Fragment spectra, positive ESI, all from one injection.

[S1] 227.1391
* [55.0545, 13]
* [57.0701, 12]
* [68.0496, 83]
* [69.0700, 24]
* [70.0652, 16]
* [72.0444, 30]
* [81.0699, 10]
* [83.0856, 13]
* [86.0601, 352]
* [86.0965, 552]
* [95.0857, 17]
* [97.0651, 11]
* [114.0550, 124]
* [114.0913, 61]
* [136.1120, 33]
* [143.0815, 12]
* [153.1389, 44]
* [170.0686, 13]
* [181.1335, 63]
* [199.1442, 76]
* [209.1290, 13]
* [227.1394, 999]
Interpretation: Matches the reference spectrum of cyclo(L-Leu-L-4-Hyp). Formula C11H18N2O3, ion [M+H]+, structure CC(C)CC1NC(=O)C2CC(O)CN2C1=O. A positional isomer or stereoisomer could give the same spectrum. Belongs to Carboxylic acids and derivatives. Elutes at 8.6 min.
Annotated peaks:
68.0496: C4H6N+ (C7H13NO3 lost)
86.0601: C4H8NO+ (C7H11NO2 lost)
86.0965: C5H12N+ (C6H7NO3 lost)
114.0550: C5H8NO2+ (C6H11NO lost)
114.0913: C6H12NO+ (C5H7NO2 lost)
136.1120: C9H14N+ (C2H5NO3 lost)
143.0815: C6H11N2O2+ (C5H8O lost)
153.1389: C9H17N2+ (C2H2O3 lost)
181.1335: C10H17N2O+ (CH2O2 lost)
199.1442: C10H19N2O2+ (CO lost)
227.1394: C11H19N2O3+ (precursor)

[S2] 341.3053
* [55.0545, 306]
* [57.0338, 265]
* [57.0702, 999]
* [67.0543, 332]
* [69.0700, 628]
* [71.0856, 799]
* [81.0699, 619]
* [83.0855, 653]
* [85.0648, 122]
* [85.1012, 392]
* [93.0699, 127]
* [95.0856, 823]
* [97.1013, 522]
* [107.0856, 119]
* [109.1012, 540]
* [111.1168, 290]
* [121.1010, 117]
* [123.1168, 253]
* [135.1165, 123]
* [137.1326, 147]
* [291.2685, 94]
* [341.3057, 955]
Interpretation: Ion formula C21H41O3+; adduct and structure open. Likely class: Glycerolipids. Confidence 1.00. Elutes at 8.7 min.
Annotated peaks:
55.0545: C4H7+
57.0338: C3H5O+
57.0702: C4H9+
67.0543: C5H7+
69.0700: C5H9+
71.0856: C5H11+
81.0699: C6H9+
83.0855: C6H11+
85.0648: C5H9O+
85.1012: C6H13+
93.0699: C7H9+
95.0856: C7H11+
97.1013: C7H13+
107.0856: C8H11+
109.1012: C8H13+
111.1168: C8H15+
121.1010: C9H13+
123.1168: C9H15+
135.1165: C10H15+
137.1326: C10H17+
291.2685: C20H35O+ (CH6O2 lost)
341.3057: C21H41O3+ (precursor)

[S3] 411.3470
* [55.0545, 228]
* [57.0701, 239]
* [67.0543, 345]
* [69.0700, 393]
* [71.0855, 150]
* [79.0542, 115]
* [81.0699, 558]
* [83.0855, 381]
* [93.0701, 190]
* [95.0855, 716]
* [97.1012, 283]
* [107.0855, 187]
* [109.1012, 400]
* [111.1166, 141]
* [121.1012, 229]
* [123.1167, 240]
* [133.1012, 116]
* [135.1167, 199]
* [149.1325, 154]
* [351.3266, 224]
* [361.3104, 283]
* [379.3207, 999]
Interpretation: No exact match. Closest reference: MG 24:1 ([M+H]+ 441.3938), shifted by -30.0470 (-C2H6). 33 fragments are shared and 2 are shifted. Ion C25H47O4+, neutral C25H46O4. The link is tentative. Elutes at 8.7 min.
Annotated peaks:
55.0545: C4H7+
57.0701: C4H9+
67.0543: C5H7+
69.0700: C5H9+
71.0855: C5H11+
79.0542: C6H7+
81.0699: C6H9+
83.0855: C6H11+
93.0701: C7H9+
95.0855: C7H11+
97.1012: C7H13+
107.0855: C8H11+
109.1012: C8H13+
111.1166: C8H15+
121.1012: C9H13+
123.1167: C9H15+
133.1012: C10H13+
135.1167: C10H15+
149.1325: C11H17+

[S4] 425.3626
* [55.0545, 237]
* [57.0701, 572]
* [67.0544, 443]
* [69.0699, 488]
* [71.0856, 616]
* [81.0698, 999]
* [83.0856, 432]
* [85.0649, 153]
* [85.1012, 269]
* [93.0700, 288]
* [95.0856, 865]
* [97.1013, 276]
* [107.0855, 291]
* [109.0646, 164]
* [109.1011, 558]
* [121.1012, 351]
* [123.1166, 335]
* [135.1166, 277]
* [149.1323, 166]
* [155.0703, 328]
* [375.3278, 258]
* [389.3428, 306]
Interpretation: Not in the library, but it fragments like MG 24:1 offset by -16.0313 = -CH4. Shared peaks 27, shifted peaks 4. Formula C26H48O4, [M+H]+. The link is tentative. Elutes at 8.6 min.
Annotated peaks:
55.0545: C4H7+
57.0701: C4H9+
67.0544: C5H7+
69.0699: C5H9+
71.0856: C5H11+
81.0698: C6H9+
83.0856: C6H11+
85.0649: C5H9O+
85.1012: C6H13+
93.0700: C7H9+
95.0856: C7H11+
97.1013: C7H13+
107.0855: C8H11+
109.0646: C7H9O+
109.1011: C8H13+
121.1012: C9H13+
123.1166: C9H15+
135.1166: C10H15+
149.1323: C11H17+

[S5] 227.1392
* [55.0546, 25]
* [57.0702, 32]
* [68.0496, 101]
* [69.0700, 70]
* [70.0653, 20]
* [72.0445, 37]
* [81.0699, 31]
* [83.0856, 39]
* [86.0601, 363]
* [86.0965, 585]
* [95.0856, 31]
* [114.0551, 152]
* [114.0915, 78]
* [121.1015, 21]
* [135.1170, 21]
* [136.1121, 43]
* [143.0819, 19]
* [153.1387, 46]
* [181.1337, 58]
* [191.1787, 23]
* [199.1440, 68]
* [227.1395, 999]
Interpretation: Formula C11H18N2O3, ion [M+H]+. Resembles cyclo(L-Leu-L-4-Hyp) (CC(C)CC1NC(=O)C2CC(O)CN2C1=O) but not peak for peak; possibly an isomer. Class: Organic acids and derivatives > Carboxylic acids and derivatives. Elutes at 8.5 min.
Annotated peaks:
68.0496: C4H6N+ (C7H13NO3 lost)
86.0601: C4H8NO+ (C7H11NO2 lost)
86.0965: C5H12N+ (C6H7NO3 lost)
114.0551: C5H8NO2+ (C6H11NO lost)
114.0915: C6H12NO+ (C5H7NO2 lost)
136.1121: C9H14N+ (C2H5NO3 lost)
143.0819: C6H11N2O2+ (C5H8O lost)
153.1387: C9H17N2+ (C2H2O3 lost)
181.1337: C10H17N2O+ (CH2O2 lost)
199.1440: C10H19N2O2+ (CO lost)
227.1395: C11H19N2O3+ (precursor)

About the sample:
Source given for the study: community of bacterial strains
Mass spectrometer: Q Exactive Plus
Medium: marine broth
Material: bacterial culture ethyl acetate extract
Setting: sponge inner cup
Extract: ethyl acetate
Method: Q Exactive Plus, C18, positive mode
Data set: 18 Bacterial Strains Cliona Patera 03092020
